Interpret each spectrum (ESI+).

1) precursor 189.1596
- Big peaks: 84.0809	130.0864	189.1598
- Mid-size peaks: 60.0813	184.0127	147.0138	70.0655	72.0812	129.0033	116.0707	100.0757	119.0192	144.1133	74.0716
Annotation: Level 3: C9H20N2O2 | [M+H]+ | Nepsilon,nepsilon,nepsilon-trimethyllysine or isomer | C[N+](C)(C)CCCCC(N)C(=O)[O-]. (Carboxylic acids and derivatives). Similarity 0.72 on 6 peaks. Eluted at 15 s.
Peak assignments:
  60.0813: C3H10N+
  84.0809: C5H10N+
  130.0864: C6H12NO2+ (C3H9N lost)
  189.1598: C9H21N2O2+ (precursor)

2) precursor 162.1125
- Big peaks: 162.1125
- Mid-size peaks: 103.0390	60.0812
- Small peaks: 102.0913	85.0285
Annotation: Composition C7H16NO3+; not identified further. Eluted at 16 s.
Peak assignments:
  60.0812: C3H10N+
  85.0285: C4H5O2+ (C3H11NO lost)
  102.0913: C5H12NO+ (C2H4O2 lost)
  103.0390: C4H7O3+ (C3H9N lost)
  162.1125: C7H16NO3+ (precursor)

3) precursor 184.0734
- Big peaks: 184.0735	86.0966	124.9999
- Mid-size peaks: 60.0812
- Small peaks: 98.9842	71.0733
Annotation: C5H15NO4P, seen as [M]+. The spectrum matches Phosphocholine, C[N+](C)(C)CCOP(=O)(O)O (MSI level 2). Class: Organic nitrogen compounds > Organonitrogen compounds. Eluted at 17 s.
Peak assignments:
  60.0812: C3H10N+ protonated trimethylamine
  86.0966: C5H12N+ (H3PO4 lost)
  98.9842: H4O4P+ (C5H11N lost)
  124.9999: C2H6O4P+ (C3H9N lost)
  184.0735: C5H15NO4P+ (precursor)

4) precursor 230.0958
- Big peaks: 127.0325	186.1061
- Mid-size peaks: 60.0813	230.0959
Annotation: Putatively Ergothioneine (C9H15N3O2S, [M+H]+): C[N+](C)(C)C(Cc1c[nH]c(=S)[nH]1)C(=O)[O-]. Belongs to Carboxylic acids and derivatives. Eluted at 17 s.
Peak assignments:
  60.0813: C3H10N+ protonated trimethylamine
  127.0325: C5H7N2S+
  186.1061: C8H16N3S+ (CO2 lost)
  230.0959: C9H16N3O2S+ (precursor)

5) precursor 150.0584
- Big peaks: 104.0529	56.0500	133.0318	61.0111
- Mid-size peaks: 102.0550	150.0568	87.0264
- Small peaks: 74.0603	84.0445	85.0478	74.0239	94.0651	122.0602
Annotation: Level 2: Methionine | C5H11NO2S | [M+H]+ | CSCCC(N)C(=O)O. Class: Carboxylic acids and derivatives. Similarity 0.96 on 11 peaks. Eluted at 18 s.
Peak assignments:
  56.0500: C3H6N+ (C2H6O2S lost)
  61.0111: C2H5S+ (C3H7NO2 lost)
  74.0239: C2H4NO2+ (C3H8S lost)
  74.0603: C3H8NO+ (C2H4OS lost)
  84.0445: C4H6NO+ (CH6OS lost)
  87.0264: C4H7S+ (CH5NO2 lost)
  102.0550: C4H8NO2+ (CH4S lost)
  104.0529: C4H10NS+ (CH2O2 lost)
  133.0318: C5H9O2S+ (NH3 lost)
  150.0568: C5H12NO2S+ (precursor)

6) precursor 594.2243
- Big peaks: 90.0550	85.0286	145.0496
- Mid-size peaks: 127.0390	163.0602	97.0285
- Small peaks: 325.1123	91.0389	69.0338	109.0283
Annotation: Composition C21H40NO18+; not identified further. Likely class: Organooxygen compounds. Eluted at 18 s.
Peak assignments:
  85.0286: C4H5O2+
  97.0285: C5H5O2+
  127.0390: C6H7O3+
  145.0496: C6H9O4+
  163.0602: C6H11O5+
  325.1123: C12H21O10+

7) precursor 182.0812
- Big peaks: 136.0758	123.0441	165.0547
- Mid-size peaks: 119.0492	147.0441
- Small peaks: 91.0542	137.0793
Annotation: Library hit: Tyrosine; C9H11NO3; [M+H]+; NC(Cc1ccc(O)cc1)C(=O)O. Class: Carboxylic acids and derivatives. Eluted at 21 s.
Peak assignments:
  91.0542: C7H7+ (C2H5NO3 lost)
  119.0492: C8H7O+ (CH5NO2 lost)
  123.0441: C7H7O2+ (C2H5NO lost)
  136.0758: C8H10NO+ (CH2O2 lost)
  147.0441: C9H7O2+ (H2O + NH3 lost)
  165.0547: C9H9O3+ (NH3 lost)

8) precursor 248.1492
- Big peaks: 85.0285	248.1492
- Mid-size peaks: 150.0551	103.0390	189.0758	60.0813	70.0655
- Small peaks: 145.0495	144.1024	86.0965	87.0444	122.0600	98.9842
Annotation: CAR 4:0;O, C11H21NO5, [M+H]+; acylcarnitine by its class-specific fragments. Eluted at 23 s.
Peak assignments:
  60.0813: C3H10N+
  70.0655: C4H8N+
  85.0285: C4H5O2+
  103.0390: C4H7O3+
  145.0495: C6H9O4+
  150.0551: C8H8NO2+ (C3H14O3 lost)
  189.0758: C8H13O5+ (C3H9N lost)
  248.1492: C11H22NO5+ (precursor)

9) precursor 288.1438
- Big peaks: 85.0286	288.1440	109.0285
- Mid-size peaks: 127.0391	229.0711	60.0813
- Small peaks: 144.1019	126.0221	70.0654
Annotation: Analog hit: CAR 5:1 | [M]+ | delta +43.9898 | +CO2. That gives C13H22NO6+. Probably a carboxyl group added; the site is not known. The link is tentative. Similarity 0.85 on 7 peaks. Eluted at 24 s.
Peak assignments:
  60.0813: C3H10N+
  85.0286: C4H5O2+
  127.0391: C6H7O3+
  144.1019: C7H14NO2+
  229.0711: C10H13O6+ (C3H9N lost)
  288.1440: C13H22NO6+ (precursor)

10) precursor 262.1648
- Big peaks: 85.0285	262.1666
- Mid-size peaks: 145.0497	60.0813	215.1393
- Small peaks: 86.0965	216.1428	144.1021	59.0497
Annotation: CAR 5:0;O, C12H23NO5, [M+H]+; acylcarnitine by its class-specific fragments. Eluted at 25 s.
Peak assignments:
  60.0813: C3H10N+
  85.0285: C4H5O2+
  86.0965: C5H12N+
  145.0497: C6H9O4+
  262.1666: C12H24NO5+ (precursor)

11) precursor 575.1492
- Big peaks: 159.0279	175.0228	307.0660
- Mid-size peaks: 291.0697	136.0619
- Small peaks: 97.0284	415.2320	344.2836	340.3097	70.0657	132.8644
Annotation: Unknown. Eluted at 27 s.

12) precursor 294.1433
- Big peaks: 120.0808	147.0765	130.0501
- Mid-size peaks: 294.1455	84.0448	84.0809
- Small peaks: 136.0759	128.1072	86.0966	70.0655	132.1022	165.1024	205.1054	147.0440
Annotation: Tentative: Phe-Gln (C14H19N3O4, [M+H]+), NC(=O)CCC(NC(=O)C(N)Cc1ccccc1)C(=O)O, or a close isomer. (Organic acids and derivatives > Carboxylic acids and derivatives). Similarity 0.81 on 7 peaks. Eluted at 27 s.
Peak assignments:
  84.0448: C4H6NO+
  120.0808: C8H10N+
  130.0501: C5H8NO3+
  136.0759: C8H10NO+
  147.0765: C5H11N2O3+
  294.1455: C14H20N3O4+ (precursor)

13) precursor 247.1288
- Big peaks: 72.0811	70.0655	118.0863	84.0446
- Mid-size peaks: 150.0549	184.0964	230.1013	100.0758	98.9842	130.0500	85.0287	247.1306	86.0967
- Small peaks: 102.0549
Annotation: Likely formula C10H18N2O5 ([M+H]+, ion C10H19N2O5+). Likely class: Carboxylic acids and derivatives. Eluted at 28 s.
Peak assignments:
  70.0655: C4H8N+
  72.0811: C4H10N+
  84.0446: C4H6NO+
  85.0287: C4H5O2+
  86.0967: C5H12N+
  100.0758: C5H10NO+
  118.0863: C5H12NO2+
  130.0500: C5H8NO3+
  150.0549: C8H8NO2+ (C2H11NO3 lost)
  184.0964: C9H14NO3+ (CH5NO2 lost)
  230.1013: C10H16NO5+ (NH3 lost)
  247.1306: C10H19N2O5+ (precursor)
Candidates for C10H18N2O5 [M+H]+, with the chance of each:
  gamma-glutamylvaline, CC(C)C(NC(=O)CCC(N)C(=O)O)C(=O)O, p=0.47
  H-glu-val-oh, CC(C)C(NC(=O)C(N)CCC(=O)O)C(=O)O, p=0.06
  2-amino-5-[[(1S)-1-carboxybutyl]amino]-5-oxopentanoic acid, CCCC(NC(=O)CCC(N)C(=O)O)C(=O)O, p=0.05
  none of these, p=0.42

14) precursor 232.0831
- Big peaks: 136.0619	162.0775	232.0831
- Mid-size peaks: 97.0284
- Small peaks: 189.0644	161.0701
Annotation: Composition C10H10N5O2+; not identified further. Likely class: Imidazopyrimidines. Eluted at 29 s.
Peak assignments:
  97.0284: C5H5O2+
  136.0619: C5H6N5+ (C5H4O2 lost)
  161.0701: C9H9N2O+ (CHN3O lost)
  162.0775: C7H8N5+ (C3H2O2 lost)
  232.0831: C10H10N5O2+ (precursor)

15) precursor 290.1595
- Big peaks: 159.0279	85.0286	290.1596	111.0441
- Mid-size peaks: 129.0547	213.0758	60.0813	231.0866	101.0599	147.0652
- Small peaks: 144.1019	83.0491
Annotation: Level 3: CAR 6:1;O2 | C13H23NO6 | [M+H]+. Eluted at 30 s.
Peak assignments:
  60.0813: C3H10N+
  85.0286: C4H5O2+
  101.0599: C5H9O2+
  111.0441: C6H7O2+
  129.0547: C6H9O3+
  147.0652: C6H11O4+
  159.0279: C6H7O5+
  213.0758: C10H13O5+ (C3H11NO lost)
  231.0866: C10H15O6+ (C3H9N lost)
  290.1596: C13H24NO6+ (precursor)

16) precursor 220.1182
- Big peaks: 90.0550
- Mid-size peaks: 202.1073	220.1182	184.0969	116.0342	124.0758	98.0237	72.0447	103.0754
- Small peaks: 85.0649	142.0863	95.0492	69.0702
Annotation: [M+H]+ of pantothenic acid (C9H17NO5); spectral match. CC(C)(CO)C(O)C(=O)NCCC(=O)O. Class: Organic oxygen compounds > Organooxygen compounds. Eluted at 32 s.
Peak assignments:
  69.0702: C5H9+
  72.0447: C3H6NO+
  85.0649: C5H9O+
  90.0550: C3H8NO2+
  95.0492: C6H7O+
  98.0237: C4H4NO2+
  103.0754: C5H11O2+
  116.0342: C4H6NO3+
  124.0758: C7H10NO+ (C2H8O4 lost)
  142.0863: C7H12NO2+ (C2H6O3 lost)
  184.0969: C9H14NO3+ (2 H2O lost)
  202.1073: C9H16NO4+ (H2O lost)
  220.1182: C9H18NO5+ (precursor)

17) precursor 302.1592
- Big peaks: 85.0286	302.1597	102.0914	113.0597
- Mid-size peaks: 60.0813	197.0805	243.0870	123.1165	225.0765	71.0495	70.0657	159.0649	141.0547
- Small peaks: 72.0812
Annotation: acylcarnitine; CAR 7:2;O2; C14H23NO6; [M+H]+. Eluted at 33 s.
Peak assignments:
  60.0813: C3H10N+
  70.0657: C4H8N+
  71.0495: C4H7O+
  72.0812: C4H10N+
  85.0286: C4H5O2+
  102.0914: C5H12NO+
  113.0597: C6H9O2+
  123.1165: C9H15+
  141.0547: C7H9O3+
  159.0649: C7H11O4+
  197.0805: C10H13O4+
  225.0765: C11H13O5+ (C3H11NO lost)
  243.0870: C11H15O6+ (C3H9N lost)
  302.1597: C14H24NO6+ (precursor)

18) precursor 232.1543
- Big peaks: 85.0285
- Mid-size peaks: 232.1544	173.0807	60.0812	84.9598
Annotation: Lipid: CAR 4:0 (C11H21NO4, [M+H]+). Eluted at 34 s.
Peak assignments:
  60.0812: C3H10N+
  85.0285: C4H5O2+
  173.0807: C8H13O4+ (C3H9N lost)
  232.1544: C11H22NO4+ (precursor)

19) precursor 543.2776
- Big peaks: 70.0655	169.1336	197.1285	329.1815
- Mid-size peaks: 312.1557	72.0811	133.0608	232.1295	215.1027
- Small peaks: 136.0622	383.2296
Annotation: Likely formula C23H38N6O9 ([M+H]+, ion C23H39N6O9+). Likely class: Polypeptides. Eluted at 40 s.
Peak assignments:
  70.0655: C4H8N+
  72.0811: C4H10N+
  133.0608: C4H9N2O3+
  169.1336: C9H17N2O+
  197.1285: C10H17N2O2+
  215.1027: C9H15N2O4+
  232.1295: C9H18N3O4+
  312.1557: C14H22N3O5+
Candidates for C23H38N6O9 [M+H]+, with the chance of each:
  CC(C)C(N)C(=O)NC(CC(=O)O)C(=O)N1CCCC1C(=O)NC(C(=O)NC(CC(N)=O)C(=O)O)C(C)C (in silico), p=0.20
  none of these, p=0.80

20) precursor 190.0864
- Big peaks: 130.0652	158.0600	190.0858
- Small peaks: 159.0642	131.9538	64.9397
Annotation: Likely formula C11H11NO2 ([M+H]+, ion C11H12NO2+). Eluted at 45 s.
Peak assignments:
  130.0652: C9H8N+ (C2H4O2 lost)
  158.0600: C10H8NO+ (CH4O lost)
  190.0858: C11H12NO2+ (precursor)
Candidates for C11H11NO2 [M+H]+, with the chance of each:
  5-(methoxymethyl)quinolin-8-ol, COCc1ccc(O)c2ncccc12, p=0.11
  4-(methoxymethyl)-1H-quinolin-2-one, COCc1cc(=O)[nH]c2ccccc12, p=0.03
  none of these, p=0.86

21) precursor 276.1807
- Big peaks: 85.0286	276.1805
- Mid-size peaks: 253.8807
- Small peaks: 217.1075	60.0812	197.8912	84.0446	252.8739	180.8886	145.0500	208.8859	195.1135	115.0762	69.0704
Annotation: [M+H]+ of CAR 6:0;O, C13H25NO5 (rule-based lipid annotation). Eluted at 46 s.
Peak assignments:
  60.0812: C3H10N+
  84.0446: C4H6NO+
  85.0286: C4H5O2+
  145.0500: C6H9O4+
  217.1075: C10H17O5+ (C3H9N lost)
  276.1805: C13H26NO5+ (precursor)

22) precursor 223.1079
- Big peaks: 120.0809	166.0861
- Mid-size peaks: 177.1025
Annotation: [M+H]+ of C11H14N2O3: Glycyl-phenylalanine, NCC(=O)NC(Cc1ccccc1)C(=O)O, or an isomer much like it. Likely class: Carboxylic acids and derivatives. Eluted at 47 s.
Peak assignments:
  120.0809: C8H10N+
  166.0861: C9H12NO2+ (C2H3NO lost)
  177.1025: C10H13N2O+ (CH2O2 lost)
Candidates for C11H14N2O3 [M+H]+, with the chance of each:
  Glycyl-phenylalanine, NCC(=O)NC(Cc1ccccc1)C(=O)O, p=0.93
  none of these, p=0.07

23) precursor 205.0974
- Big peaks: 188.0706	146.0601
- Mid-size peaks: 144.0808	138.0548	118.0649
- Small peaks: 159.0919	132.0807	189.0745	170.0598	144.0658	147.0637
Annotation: Tryptophan, C11H12N2O2, [M+H]+, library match (level 2). SMILES NC(Cc1c[nH]c2ccccc12)C(=O)O Alternative with the same formula: O=C(O)CNCc1c[nH]c2ccccc12. (Organoheterocyclic compounds > Indoles and derivatives). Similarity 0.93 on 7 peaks. Eluted at 49 s.
Peak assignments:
  118.0649: C8H8N+ (C3H5NO2 lost)
  132.0807: C9H10N+ (C2H3NO2 lost)
  144.0808: C10H10N+ (CH3NO2 lost)
  146.0601: C9H8NO+ (C2H5NO lost)
  159.0919: C10H11N2+ (CH2O2 lost)
  170.0598: C11H8NO+ (H2O + NH3 lost)
  188.0706: C11H10NO2+ (NH3 lost)

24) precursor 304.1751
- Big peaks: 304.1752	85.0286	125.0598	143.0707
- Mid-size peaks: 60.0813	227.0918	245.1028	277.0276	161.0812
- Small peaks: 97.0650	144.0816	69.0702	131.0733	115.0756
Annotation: Lipid: CAR 7:1;O2 (C14H25NO6, [M+H]+). Eluted at 52 s.
Peak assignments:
  60.0813: C3H10N+
  69.0702: C5H9+
  85.0286: C4H5O2+
  97.0650: C6H9O+
  115.0756: C6H11O2+
  125.0598: C7H9O2+
  143.0707: C7H11O3+
  144.0816: C10H10N+
  161.0812: C7H13O4+
  227.0918: C11H15O5+ (C3H11NO lost)
  245.1028: C11H17O6+ (C3H9N lost)
  304.1752: C14H26NO6+ (precursor)

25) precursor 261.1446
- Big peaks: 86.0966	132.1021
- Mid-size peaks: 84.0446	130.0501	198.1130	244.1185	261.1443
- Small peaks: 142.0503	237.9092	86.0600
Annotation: gamma-Glutamylleucine, C11H20N2O5, [M+H]+, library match (level 2). SMILES C(N)(CCC(O)=NC(CC(C)C)C(=O)O)C(=O)O Stereochemistry is not determined. Belongs to Carboxylic acids and derivatives. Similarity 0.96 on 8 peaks. Eluted at 58 s.
Peak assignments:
  84.0446: C4H6NO+
  86.0600: C4H8NO+
  86.0966: C5H12N+
  130.0501: C5H8NO3+
  132.1021: C6H14NO2+
  142.0503: C6H8NO3+
  198.1130: C10H16NO3+ (CH5NO2 lost)
  244.1185: C11H18NO5+ (NH3 lost)
  261.1443: C11H21N2O5+ (precursor)

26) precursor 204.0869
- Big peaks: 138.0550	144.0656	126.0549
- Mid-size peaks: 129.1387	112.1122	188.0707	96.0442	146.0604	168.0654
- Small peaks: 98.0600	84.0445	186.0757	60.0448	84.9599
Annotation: Composition C8H14NO5+; not identified further. Likely class: Organooxygen compounds. Eluted at 62 s.
Peak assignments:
  60.0448: C2H6NO+
  84.0445: C4H6NO+
  96.0442: C5H6NO+
  98.0600: C5H8NO+
  126.0549: C6H8NO2+ (C2H6O3 lost)
  138.0550: C7H8NO2+ (CH6O3 lost)
  144.0656: C6H10NO3+ (C2H4O2 lost)
  168.0654: C8H10NO3+ (2 H2O lost)
  186.0757: C8H12NO4+ (H2O lost)

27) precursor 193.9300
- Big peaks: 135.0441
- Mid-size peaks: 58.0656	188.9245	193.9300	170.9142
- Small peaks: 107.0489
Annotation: Unknown. Eluted at 66 s.

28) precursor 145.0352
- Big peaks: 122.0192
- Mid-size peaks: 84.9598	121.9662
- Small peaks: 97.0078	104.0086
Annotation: No confident match or formula. Eluted at 68 s.

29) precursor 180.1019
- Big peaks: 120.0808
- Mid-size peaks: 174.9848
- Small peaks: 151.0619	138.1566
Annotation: Likely formula C10H13NO2 ([M+H]+, ion C10H14NO2+). Eluted at 76 s.
Peak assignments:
  120.0808: C8H10N+ (C2H4O2 lost)
Candidates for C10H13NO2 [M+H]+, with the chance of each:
  Methyl l-phenylalaninate, COC(=O)C(N)Cc1ccccc1, p=0.44
  none of these, p=0.56

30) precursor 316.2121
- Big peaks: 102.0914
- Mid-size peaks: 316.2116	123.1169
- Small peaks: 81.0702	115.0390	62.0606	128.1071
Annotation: Likely formula C16H29NO5 ([M+H]+, ion C16H30NO5+). Likely class: Fatty Acyls. Eluted at 118 s.
Peak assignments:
  62.0606: C2H8NO+
  81.0702: C6H9+
  102.0914: C5H12NO+
  115.0390: C5H7O3+
  123.1169: C9H15+
  128.1071: C7H14NO+
  316.2116: C16H30NO5+ (precursor)
Candidates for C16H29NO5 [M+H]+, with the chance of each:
  COC(=O)CCC(=O)OCCN1C(C)(C)CC(O)CC1(C)C, p=0.11
  CC1(C)CC(OC(=O)CCCC(=O)O)CC(C)(C)N1CCO (in silico), p=0.03
  COC(=O)CCC(=O)OC1CC(C)(C)N(CCO)C(C)(C)C1 (in silico), p=0.03
  none of these, p=0.83

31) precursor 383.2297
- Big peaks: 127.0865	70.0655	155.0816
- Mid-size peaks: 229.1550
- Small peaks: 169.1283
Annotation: Likely formula C18H30N4O5 ([M+H]+, ion C18H31N4O5+). Likely class: Polypeptides. Eluted at 128 s.
Peak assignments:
  70.0655: C4H8N+
  127.0865: C6H11N2O+
  155.0816: C7H11N2O2+
  229.1550: C11H21N2O3+
Candidates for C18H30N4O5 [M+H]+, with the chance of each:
  CC(C)CC(NC(=O)C1CCCN1C(=O)C1CCCN1C(=O)CN)C(=O)O (in silico), p=0.10
  CCC(C)C(NC(=O)C1CCCN1C(=O)C1CCCN1C(=O)CN)C(=O)O (in silico), p=0.06
  none of these, p=0.84

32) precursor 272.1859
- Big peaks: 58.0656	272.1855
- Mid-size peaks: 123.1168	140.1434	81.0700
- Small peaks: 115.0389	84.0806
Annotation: Likely formula C14H25NO4 ([M+H]+, ion C14H26NO4+). Likely class: Fatty Acyls. Eluted at 130 s.
Peak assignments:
  58.0656: C3H8N+
  81.0700: C6H9+
  84.0806: C5H10N+
  115.0389: C5H7O3+
  123.1168: C9H15+
  140.1434: C9H18N+
  272.1855: C14H26NO4+ (precursor)
Candidates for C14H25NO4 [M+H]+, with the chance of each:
  COC(=O)CCC(=O)OC1CC(C)(C)NC(C)(C)C1, p=0.25
  CC1(C)CC(OC(=O)CCCC(=O)O)CC(C)(C)N1, p=0.23
  CC(CC(=O)OC1CC(C)(C)NC(C)(C)C1)C(=O)O, p=0.04
  none of these, p=0.48

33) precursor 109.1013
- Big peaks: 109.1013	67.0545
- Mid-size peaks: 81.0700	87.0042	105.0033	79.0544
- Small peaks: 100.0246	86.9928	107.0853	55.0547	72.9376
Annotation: Composition C8H13+; not identified further. Eluted at 140 s.
Peak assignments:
  67.0545: C5H7+ (C3H6 lost)
  79.0544: C6H7+ (C2H6 lost)
  81.0700: C6H9+ (C2H4 lost)
  109.1013: C8H13+ (precursor)

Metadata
Sample origin: Mus musculus
MS platform: Q Exactive
Preparation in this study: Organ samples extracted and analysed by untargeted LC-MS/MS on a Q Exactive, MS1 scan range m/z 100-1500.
Sample metadata: sex: female; material: liver
Dataset: ABX 3D Mouse Plates 22-28
Keywords: 3DMouse
